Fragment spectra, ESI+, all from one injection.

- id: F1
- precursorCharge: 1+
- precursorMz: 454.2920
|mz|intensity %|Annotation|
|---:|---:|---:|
|313.2724|100|C19H37O3+|
|314.2752|18||
|282.2776|11|C18H36NO+|
|239.2353|4|C16H31O+|
|155.0109|4||
|216.0614|4||
|393.2373|3||
$$$$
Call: Fragments are those of a lysophosphatidylethanolamine. Mass fits LPE 16:0, C21H44NO7P, as [M+H]+. tR 342 s.

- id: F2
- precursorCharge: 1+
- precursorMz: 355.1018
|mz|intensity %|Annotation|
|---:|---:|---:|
|163.0391|100|C9H7O3+|
|145.0281|13|C9H5O2+|
|164.0418|11||
|135.0441|10|C8H7O2+|
|117.0326|3|C8H5O+|
$$$$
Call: [M+H]+ of Chlorogenic Acid (C16H18O9); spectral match. O=C(C=Cc1ccc(O)c(O)c1)OC1CC(O)(C(=O)O)CC(O)C1O The spectrum does not separate it from Cryptochlorogenic acid (O=C(C=Cc1ccc(O)c(O)c1)OC1C(O)CC(O)(C(=O)O)CC1O). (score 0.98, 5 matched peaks). tR 118 s.

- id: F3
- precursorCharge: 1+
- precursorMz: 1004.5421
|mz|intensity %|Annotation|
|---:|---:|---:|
|1004.5419|100|precursor|
|255.2103|18|C19H27+|
|416.3480|12||
|273.2215|9|C19H29O+|
|986.5298|9|C49H80NO19+ loss of H2O|
|133.0495|5|C5H9O4+|
|115.0382|5|C5H7O3+|
|161.1322|4|C12H17+|
|145.0485|4|C6H9O4+|
|398.3385|4||
$$$$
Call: Likely formula C49H81NO20 ([M+H]+, ion C49H82NO20+). Estimated probability 0.97. tR 212 s.

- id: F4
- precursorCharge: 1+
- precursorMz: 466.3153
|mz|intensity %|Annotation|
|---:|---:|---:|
|412.2834|100|C26H38NO3+ loss of 3 H2O|
|337.2508|58|C24H33O+|
|319.2409|28|C24H31+|
|413.2867|24||
|227.1419|19|C16H19O+|
|338.2552|16||
|209.1319|15|C16H17+|
|430.2935|14|C26H40NO4+ loss of 2 H2O|
|213.1631|12|C16H21+|
|158.0807|12|C7H12NO3+|
$$$$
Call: [M+H]+ of C26H43NO6. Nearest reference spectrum glycocholic acid, CC(CCC(=O)NCC(=O)O)C1CCC2C3C(O)CC4CC(O)CCC4(C)C3CC(O)C12C; the fit is partial, so an isomer is as likely. Ambiguous: glycohyocholic acid (CC(CCC(=O)NCC(=O)O)C1CCC2C3C(O)C(O)C4CC(O)CCC4(C)C3CCC12C) fits too. tR 248 s.

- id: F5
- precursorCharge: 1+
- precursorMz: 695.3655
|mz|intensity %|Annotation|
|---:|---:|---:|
|695.3654|100|precursor|
|222.1127|68|C12H16NO3+|
|293.1855|32|C16H25N2O3+|
|223.1152|7||
|294.1886|5||
|457.2311|5||
|531.3166|4|C28H43N4O6+|
|165.0543|4|C9H9O3+|
|221.1269|4|C12H17N2O2+|
|513.3054|3||
$$$$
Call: Likely formula C37H50N4O9 ([M+H]+, ion C37H51N4O9+). Likely class: Phenols. Estimated probability 0.99. tR 164 s.
Candidates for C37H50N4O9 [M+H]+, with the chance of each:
NCCCN(CCCCN(CCCNC(=O)CCc1ccc(O)c(O)c1)C(=O)CCc1ccc(O)c(O)c1)C(=O)CCc1ccc(O)c(O)c1: 0.19
O=C(CCc1ccc(O)c(O)c1)NCCCNCCCCN(CCCNC(=O)CCc1ccc(O)c(O)c1)C(=O)CCc1ccc(O)c(O)c1 (in silico): 0.19
something else: 0.62

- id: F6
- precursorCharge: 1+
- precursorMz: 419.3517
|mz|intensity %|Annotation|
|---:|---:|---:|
|153.0542|100|C8H9O3+|
|419.3503|31|precursor|
|154.0586|13||
|141.0534|6|C7H9O3+|
|417.2314|5||
|155.0572|4||
$$$$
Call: Likely formula C27H46O3 ([M+H]+, ion C27H47O3+). Estimated probability 0.91. tR 555 s.
Candidates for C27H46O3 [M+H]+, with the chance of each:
CCCCCCCCCCCCCCCCCCCCC1=CC(=O)C=C(OC)C1=O (in silico): 0.08
COc1c(O)cc(O)cc1CCC(C)CCCC(C)CCCC(C)CCC=C(C)C: 0.04
something else: 0.88

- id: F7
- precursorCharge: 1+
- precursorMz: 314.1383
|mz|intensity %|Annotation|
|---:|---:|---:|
|177.0540|100|C10H9O3+ feruloyl acylium|
|145.0278|39|C9H5O2+|
|121.0643|36|C8H9O+ from *CCc1ccc(O)cc1|
|314.1365|13|precursor|
|178.0569|11||
|149.0604|5||
|146.0322|5||
|103.0529|3||
|194.0807|3|C10H12NO3+ from *NC(=O)C=Cc1ccc(O)c(OC)c1|
$$$$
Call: [M+H]+ of feruloyltyramine (C18H19NO4); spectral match. COc1cc(C=CC(=O)NCCc2ccc(O)cc2)ccc1O. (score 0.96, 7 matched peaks). tR 203 s.

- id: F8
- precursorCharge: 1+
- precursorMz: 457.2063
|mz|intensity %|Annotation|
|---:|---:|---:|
|209.1527|100|C13H21O2+|
|191.1423|62|C13H19O+|
|133.1011|61|C10H13+|
|137.0958|60|C9H13O+|
|151.1112|47|C10H15O+|
|165.1271|25|C11H17O+|
|145.0493|17|C6H9O4+|
|149.1317|17|C11H17+|
|127.0387|15|C6H7O3+|
|173.1319|14|C13H17+|
$$$$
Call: Likely formula C22H32O10 ([M+H]+, ion C22H33O10+). Estimated probability 0.94. tR 190 s.
Candidates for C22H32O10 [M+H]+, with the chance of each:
CC1=CC(=O)CC(C)(C)C1C=CC(C)OC1OC(COC(=O)CC(=O)O)C(O)C(O)C1O (in silico): 0.19
something else: 0.81

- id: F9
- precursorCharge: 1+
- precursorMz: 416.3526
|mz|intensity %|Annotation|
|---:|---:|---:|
|416.3544|100|precursor|
|273.2215|21|C19H29O+|
|398.3412|11|C27H44NO+ loss of H2O|
|255.2106|8|C19H27+|
|161.1325|8|C12H17+|
|274.2243|3||
|399.3423|3||
|414.3356|2||
|114.0910|2|C6H12NO+|
|256.2133|2||
$$$$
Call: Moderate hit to Tomatidine, CC1CCC2(NC1)OC1CC3C4CCC5CC(O)CCC5(C)C4CCC3(C)C1C2C; C27H45NO2 as [M+H]+. The formula is firmer than the structure. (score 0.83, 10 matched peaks). tR 210 s.

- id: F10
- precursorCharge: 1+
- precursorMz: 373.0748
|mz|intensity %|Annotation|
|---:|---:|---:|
|163.0383|100|C9H7O3+|
|145.0279|14|C9H5O2+|
|135.0445|13|C8H7O2+|
|164.0423|10||
$$$$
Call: Likely formula C15H16O11 ([M+H]+, ion C15H17O11+). Estimated probability 0.99. tR 70 s.
Candidates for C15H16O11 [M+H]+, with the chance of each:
2-O-caffeoylglucaric acid, O=C(C=Cc1ccc(O)c(O)c1)OC(C(=O)O)C(O)C(O)C(O)C(=O)O: 0.48
2-caffeoylaltraric acid, O=C(O)C(O)C(O)C(O)C(O)(C(=O)O)C(=O)C=Cc1ccc(O)c(O)c1: 0.08
O=C(C=Cc1ccc(O)c(O)c1)OC(=O)C(O)C(O)C(O)C(O)C(=O)O: 0.04
something else: 0.40

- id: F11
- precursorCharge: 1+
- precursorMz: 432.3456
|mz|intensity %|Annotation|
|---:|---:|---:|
|414.3350|100|C27H44NO2+ loss of H2O|
|432.3444|56|precursor|
|273.2208|45|C19H29O+|
|415.3379|28||
|430.3302|28||
|255.2093|12|C19H27+|
|273.0749|10||
|274.2223|8||
|161.1310|7||
|271.2053|6|C19H27O+|
$$$$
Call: Likely formula C27H45NO3 ([M+H]+, ion C27H46NO3+). Estimated probability 0.96. tR 183 s.
Candidates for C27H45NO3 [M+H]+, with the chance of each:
CC1CNC2(OC3CC4C5CCC6CC(O)CCC6(C)C5CCC4(C)C3C2C)C(O)C1: 0.18
Peimine, CC1CCC2N(C1)CC1C3CC4C(CC(O)C5CC(O)CCC54C)C3CCC1C2(C)O: 0.09
CC1CNC2C(C)C3C(CC4C5CCC6CC(O)CCC6(C)C5CCC43C)OC2(O)C1: 0.09
CC1CNC2(CC1O)OC1CC3C4CCC5CC(O)CCC5(C)C4CCC3(C)C1C2C: 0.04
something else: 0.60

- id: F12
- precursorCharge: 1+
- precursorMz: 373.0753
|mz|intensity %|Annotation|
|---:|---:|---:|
|163.0390|100|C9H7O3+|
|145.0282|15|C9H5O2+|
|135.0438|10|C8H7O2+|
|164.0416|10||
|117.0332|3||
$$$$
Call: Likely formula C15H16O11 ([M+H]+, ion C15H17O11+). Estimated probability 0.99. tR 44 s.
Candidates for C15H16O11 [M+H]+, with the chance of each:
2-O-caffeoylglucaric acid, O=C(C=Cc1ccc(O)c(O)c1)OC(C(=O)O)C(O)C(O)C(O)C(=O)O: 0.48
2-caffeoylaltraric acid, O=C(O)C(O)C(O)C(O)C(O)(C(=O)O)C(=O)C=Cc1ccc(O)c(O)c1: 0.08
O=C(C=Cc1ccc(O)c(O)c1)OC(=O)C(O)C(O)C(O)C(O)C(=O)O: 0.04
something else: 0.40

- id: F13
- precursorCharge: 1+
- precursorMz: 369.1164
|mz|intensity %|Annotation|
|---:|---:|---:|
|177.0541|100|C10H9O3+|
|145.0283|35|C9H5O2+|
|178.0572|11||
|117.0330|9|C8H5O+|
|146.0318|6||
|207.0646|5||
|175.0377|4||
|179.0605|3||
|149.0599|3|C9H9O2+|
$$$$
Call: Tentative: 4-Feruloylquinic acid (C17H20O9, [M+H]+), O=C(C=Cc1ccc(O)c(OC)c1)OC1C(O)CC(O)(C(=O)O)CC1O, or a close isomer. The spectrum does not separate it from Methyl chlorogenate (COC(=O)C1(O)CC(O)C(O)C(OC(=O)C=Cc2ccc(O)c(O)c2)C1). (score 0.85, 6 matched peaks). tR 154 s.

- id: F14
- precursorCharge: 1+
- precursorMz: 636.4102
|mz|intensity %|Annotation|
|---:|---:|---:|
|576.3887|100|C33H54NO7+ loss of C2H4O2|
|255.2103|53|C19H27+|
|578.4027|46|C33H56NO7+ loss of C2H2O2|
|636.4084|37|precursor|
|577.3910|36||
|435.2722|31|C25H39O6+|
|416.3492|23||
|547.3620|18|C32H51O7+ loss of C3H7NO2|
|579.4068|17||
|149.0948|15|C10H13O+|
$$$$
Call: Likely formula C35H57NO9 ([M+H]+, ion C35H58NO9+). Likely class: Steroids and steroid derivatives. Estimated probability 0.92. tR 206 s.
Candidates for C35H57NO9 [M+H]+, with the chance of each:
CC(=O)OC1CC(C)CNC12OC1CC3C4CCC5CC(OC6OC(CO)C(O)C(O)C6O)CCC5(C)C4CCC3(C)C1C2C (in silico): 0.19
something else: 0.81

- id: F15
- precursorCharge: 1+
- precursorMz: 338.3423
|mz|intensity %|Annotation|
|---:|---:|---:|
|338.3402|100|precursor|
|135.1167|55|C10H15+|
|321.3138|52|C22H41O+ loss of NH3|
|149.1322|40|C11H17+|
|303.3043|38|C22H39+ loss of H2O + NH3|
|121.1009|32|C9H13+|
|109.1005|30|C8H13+|
|139.1119|26|C9H15O+|
|128.1070|24|C7H14NO+|
|111.1172|22|C8H15+|
$$$$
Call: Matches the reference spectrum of FA 22:1 amide: C22H43NO, ion [M+H]+. tR 516 s.

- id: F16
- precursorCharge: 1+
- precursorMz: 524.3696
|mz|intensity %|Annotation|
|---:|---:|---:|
|184.0727|100|C5H15NO4P+|
|524.3705|32|precursor|
|104.1073|28|C5H14NO+|
|506.3591|10|C26H53NO6P+ loss of H2O|
|124.9987|5|C2H6O4P+|
|258.1063|5||
|185.0748|4||
|341.3039|4||
|166.0638|3||
|267.1584|3||
$$$$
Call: LPC 18:0, C26H54NO7P, [M+H]+; lysophosphatidylcholine by its class-specific fragments. tR 385 s.

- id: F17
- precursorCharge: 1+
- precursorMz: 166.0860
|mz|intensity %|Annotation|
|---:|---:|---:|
|120.0808|100|C8H10N+ loss of CH2O2|
|103.0548|34|C8H7+ loss of CH5NO2|
|121.0831|15||
|151.0755|8||
|119.0506|7||
|91.0543|4|C7H7+ loss of C2H5NO2|
|136.0501|4||
|93.0695|3|C7H9+ loss of C2H3NO2|
|119.0714|3||
|107.0467|3||
$$$$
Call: Phenylalanine, C9H11NO2, [M+H]+, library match (level 2). SMILES NC(Cc1ccccc1)C(=O)O. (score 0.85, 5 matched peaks). tR 32 s.

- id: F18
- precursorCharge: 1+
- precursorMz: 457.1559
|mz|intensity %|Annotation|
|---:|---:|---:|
|145.0499|100|C6H9O4+|
|163.0603|46|C6H11O5+|
|115.0394|34|C5H7O3+|
|127.0391|25|C6H7O3+|
|133.0498|23|C5H9O4+|
|97.0288|19|C5H5O2+|
|295.1019|17|C11H19O9+|
|259.0807|12|C11H15O7+|
|241.0706|9|C11H13O6+|
|146.0529|7||
$$$$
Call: Ion formula C17H29O14+; adduct and structure open. Estimated probability 0.97. tR 209 s.

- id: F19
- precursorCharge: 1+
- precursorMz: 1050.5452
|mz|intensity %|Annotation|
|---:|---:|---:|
|1032.5364|100|C50H82NO21+ loss of H2O|
|1033.5394|63|C50H83NO21+•|
|1050.5415|53|precursor|
|255.2095|51|C19H27+|
|145.0494|36|C6H9O4+|
|163.0599|36|C6H11O5+|
|273.2191|32|C19H29O+|
|1048.5245|30||
|590.3663|29|C33H52NO8+|
|1034.5432|29||
$$$$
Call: Likely formula C50H83NO22 ([M+H]+, ion C50H84NO22+). Likely class: Steroids and steroid derivatives. Estimated probability 0.92. tR 182 s.
Candidates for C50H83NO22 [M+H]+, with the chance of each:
Lycoperoside H, CC1CNC2C(C)C3C(CC4C5CCC6CC(OC7OC(CO)C(OC8OC(CO)C(O)C(OC9OCC(O)C(O)C9O)C8OC8OC(CO)C(O)C(O)C8O)C(O)C7O)CCC6(C)C5CCC43C)OC2(O)C1: 0.18
CC1CNC2(OC3CC4C5CCC6CC(OC7OC(CO)C(OC8OC(CO)C(O)C(OC9OCC(O)C(O)C9O)C8OC8OC(CO)C(O)C(O)C8O)C(O)C7O)CCC6(C)C5CCC4(C)C3C2C)C(O)C1 (in silico): 0.15
something else: 0.67

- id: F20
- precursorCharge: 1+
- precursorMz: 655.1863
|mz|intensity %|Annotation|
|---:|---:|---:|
|315.0490|100|C16H11O7+|
|323.0879|17||
|316.0509|12||
|201.0541|8|C12H9O3+|
|255.2087|6|C19H27+|
|317.0513|6||
|393.1870|6||
|135.0795|5|C9H11O+|
|605.3563|4||
|458.1508|4||
$$$$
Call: Ion formula C29H35O17+; adduct and structure open. Estimated probability 0.94. tR 178 s.

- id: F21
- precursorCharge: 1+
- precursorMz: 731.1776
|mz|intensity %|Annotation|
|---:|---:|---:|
|377.0833|100|C16H18NaO9+|
|378.0854|17||
|163.0379|15|C9H7O3+|
|215.0506|6||
|359.0710|5||
|379.0860|4||
$$$$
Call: Ion formula C32H36NaO18+; adduct and structure open. Estimated probability 1.00. tR 123 s.

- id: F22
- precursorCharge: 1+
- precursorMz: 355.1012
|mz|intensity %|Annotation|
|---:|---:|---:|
|163.0381|100|C9H7O3+|
|145.0277|15|C9H5O2+|
|135.0443|13|C8H7O2+|
|164.0419|10||
|117.0331|6|C8H5O+|
|111.0455|5||
|136.0461|3||
$$$$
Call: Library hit: Chlorogenic Acid; C16H18O9; [M+H]+; O=C(C=Cc1ccc(O)c(O)c1)OC1CC(O)(C(=O)O)CC(O)C1O. Alternative with the same formula: Cryptochlorogenic acid (O=C(C=Cc1ccc(O)c(O)c1)OC1C(O)CC(O)(C(=O)O)CC1O). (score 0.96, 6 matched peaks). tR 97 s.

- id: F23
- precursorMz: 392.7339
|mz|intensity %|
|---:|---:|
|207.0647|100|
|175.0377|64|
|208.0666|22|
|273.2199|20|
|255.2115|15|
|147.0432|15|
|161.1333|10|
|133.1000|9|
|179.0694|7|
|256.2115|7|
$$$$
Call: No annotation. tR 224 s.

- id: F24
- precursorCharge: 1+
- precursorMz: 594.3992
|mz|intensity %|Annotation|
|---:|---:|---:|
|576.3884|100|C33H54NO7+ loss of H2O|
|255.2102|43|C19H27+|
|577.3900|36||
|594.3985|33|precursor|
|592.3807|24||
|435.2723|20|C25H39O6+|
|287.0547|15|C15H11O6+|
|161.1325|9|C12H17+|
|578.3924|9||
|256.2132|9||
$$$$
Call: Likely formula C33H55NO8 ([M+H]+, ion C33H56NO8+). Estimated probability 0.92. tR 183 s.
Candidates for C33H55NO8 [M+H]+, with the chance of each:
CC1CNC2(OC3CC4C5CCC6CC(OC7OC(CO)C(O)C(O)C7O)CCC6(C)C5CCC4(C)C3C2C)C(O)C1 (in silico): 0.18
something else: 0.82

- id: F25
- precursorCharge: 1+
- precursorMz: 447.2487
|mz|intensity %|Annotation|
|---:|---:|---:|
|335.2574|100|C21H35O3+|
|336.2623|24||
|112.9995|15|CH6O4P+|
|169.0244|12||
|337.2619|11||
|261.2193|11|C18H29O+|
|161.1325|8|C12H17+|
|173.1307|7||
|95.0862|7|C7H11+|
|187.0368|7|C4H12O6P+|
$$$$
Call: Likely formula C22H39O7P ([M+H]+, ion C22H40O7P+). Estimated probability 0.97. tR 344 s.
Candidates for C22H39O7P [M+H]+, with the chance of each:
CCC=CCC=CCC=CCCCCCCCC(=O)OCC(O)COP(=O)(O)OC (in silico): 0.20
CCC=CCC=CCC=CCCCCCCCC(=O)OC(CO)COP(=O)(O)OC (in silico): 0.03
something else: 0.77

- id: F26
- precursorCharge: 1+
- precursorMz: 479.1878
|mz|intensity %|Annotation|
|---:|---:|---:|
|479.1873|100|precursor|
|435.1979|44|C21H32NaO8+ loss of CO2|
|393.1862|12|C19H30NaO7+ loss of C3H2O3|
|436.2015|12||
|375.1758|7|C19H28NaO6+|
|231.1341|7|C13H20NaO2+|
|271.0415|5|C9H12NaO8+|
|289.0533|5||
|437.2068|4||
|409.1518|3||
$$$$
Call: Likely formula C22H32O10 ([M+Na]+, ion C22H32NaO10+). Estimated probability 0.93. tR 193 s.
Candidates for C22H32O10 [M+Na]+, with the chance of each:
CC1=CC(=O)CC(C)(C)C1C=CC(C)OC1OC(COC(=O)CC(=O)O)C(O)C(O)C1O (in silico): 0.19
something else: 0.81

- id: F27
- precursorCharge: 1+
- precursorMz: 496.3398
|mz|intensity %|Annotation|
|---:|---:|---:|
|184.0737|100|C5H15NO4P+|
|496.3392|29|precursor|
|104.1077|21|C5H14NO+|
|478.3288|6|C24H49NO6P+ loss of H2O|
|185.0757|5||
|313.2719|4|C19H37O3+|
|124.9999|4||
|258.1092|3||
$$$$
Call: lysophosphatidylcholine; LPC 16:0; C24H50NO7P; [M+H]+. tR 347 s.

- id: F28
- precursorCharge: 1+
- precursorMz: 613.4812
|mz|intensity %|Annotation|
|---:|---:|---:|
|613.4799|100|precursor|
|335.2572|46|C21H35O3+|
|261.2198|30|C18H29O+|
|147.1158|28|C11H15+|
|337.2695|25||
|595.4685|22|C39H63O4+ loss of H2O|
|187.1464|19||
|259.2037|18|C18H27O+|
|109.1013|16|C8H13+|
|173.1323|16|C13H17+|
$$$$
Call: Likely formula C39H64O5 ([M+H]+, ion C39H65O5+). Estimated probability 0.96. tR 495 s.

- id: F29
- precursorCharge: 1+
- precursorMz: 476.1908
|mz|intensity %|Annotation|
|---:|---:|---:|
|177.0536|100|C10H9O3+|
|314.1371|79|C18H20NO4+|
|137.0953|21|C9H13O+|
|315.1392|15||
|145.0276|13|C9H5O2+|
|178.0568|11||
|121.0647|7|C8H9O+|
|161.1333|7|C12H17+|
|189.1267|5|C13H17O+|
|138.0994|5||
$$$$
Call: Likely formula C24H29NO9 ([M+H]+, ion C24H30NO9+). Estimated probability 0.94. tR 174 s.
Candidates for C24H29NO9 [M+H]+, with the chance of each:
COc1cc(C=CC(=O)NCCc2ccc(O)cc2)ccc1OC1OC(CO)C(O)C(O)C1O: 0.47
N-feruloyl tyramine-4-O-glucoside, COc1cc(C=CC(=O)NCCc2ccc(OC3OC(CO)C(O)C(O)C3O)cc2)ccc1O: 0.30
something else: 0.23

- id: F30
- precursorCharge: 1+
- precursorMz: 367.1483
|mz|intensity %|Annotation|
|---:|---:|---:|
|271.1067|100|C15H15N2O3+ loss of C2H8O4|
|287.1006|35|C15H15N2O4+ loss of C2H8O3|
|243.1112|28|C14H15N2O2+|
|299.1020|27|C16H15N2O4+ loss of CH8O3|
|317.1122|22|C16H17N2O5+ loss of CH6O2|
|229.0951|18|C10H15NO5+•|
|245.0912|16|C13H13N2O3+|
|272.1086|12||
|281.0902|11|C16H13N2O3+ loss of CH10O4|
|177.0531|10|C10H9O3+|
$$$$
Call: Likely formula C17H22N2O7 ([M+H]+, ion C17H23N2O7+). Estimated probability 0.96. tR 129 s.

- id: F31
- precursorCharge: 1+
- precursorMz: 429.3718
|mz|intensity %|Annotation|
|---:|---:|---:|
|165.0906|100|C10H13O2+|
|429.3709|31|precursor|
|163.1116|18|C11H15O+|
|177.0896|15|C11H13O2+|
|205.1213|15|C13H17O2+|
|191.1056|15|C12H15O2+|
|166.0935|10||
|149.0958|10|C10H13O+|
|219.1363|7|C14H19O2+|
|289.2163|6|C19H29O2+|
$$$$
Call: Ion formula C29H49O2+; adduct and structure open. Estimated probability 0.96. tR 553 s.

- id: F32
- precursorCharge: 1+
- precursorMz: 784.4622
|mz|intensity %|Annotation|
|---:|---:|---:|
|207.0648|100|C11H11O4+|
|784.4616|93|precursor|
|255.2101|23|C19H27+|
|369.1168|20|C17H21O9+|
|766.4525|12|C44H64NO10+ loss of H2O|
|208.0672|11||
|161.1313|9|C12H17+|
|175.0387|8|C10H7O3+|
|767.4528|7||
|256.2137|6||
$$$$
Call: Likely formula C44H65NO11 ([M+H]+, ion C44H66NO11+). Estimated probability 0.92. tR 222 s.
Candidates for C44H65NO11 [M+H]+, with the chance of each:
COc1cc(C=CC(=O)OCC2OC(OC3CCC4(C)C(CCC5C4CCC4(C)C5CC5OC6(CCC(C)CN6)C(C)C54)C3)C(O)C(O)C2O)cc(OC)c1O (in silico): 0.14
COc1cc(C=CC(=O)OC2C(OC3CCC4(C)C(CCC5C4CCC4(C)C5CC5OC6(CCC(C)CN6)C(C)C54)C3)OC(CO)C(O)C2O)cc(OC)c1O (in silico): 0.05
something else: 0.81

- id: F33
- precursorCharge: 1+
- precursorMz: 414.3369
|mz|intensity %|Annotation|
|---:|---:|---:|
|414.3380|100|precursor|
|271.2051|10|C19H27O+|
|396.3255|9|C27H42NO+ loss of H2O|
|253.1946|9|C19H25+|
|397.3276|3||
|157.1008|2|C12H13+|
|254.1980|2||
|272.2090|2||
|114.0912|2||
|159.1157|1|C12H15+|
$$$$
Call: [M+H]+ of Solasodine (C27H43NO2); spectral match. CC1CCC2(NC1)OC1CC3C4CC=C5CC(O)CCC5(C)C4CCC3(C)C1C2C. tR 205 s.

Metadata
Source: Solanum lycopersicum
MS platform: maXis
Preparation in this study: Tissue extracted in 2:2:1 ethyl acetate:methanol:water with bead beating, dried, resuspended in 9:1 methanol:water; C18 Kinetex UHPLC, water/acetonitrile formic acid gradient, Bruker maXis QTOF ESI positive DDA.
Study design: Untargeted LC-MS/MS metabolomics of dissected aerial tissues (leaf, stem, flower, fruit, petiole) of tomato, pepper and Bluewitch nightshade plants, to map metabolite distribution across plant parts for 3D imaging. Tissue types are compared within each species.
Sample metadata: material: worm-damaged petiole; method: maXis QTOF, C18, positive mode
Study: 3D Nightshade MaXis
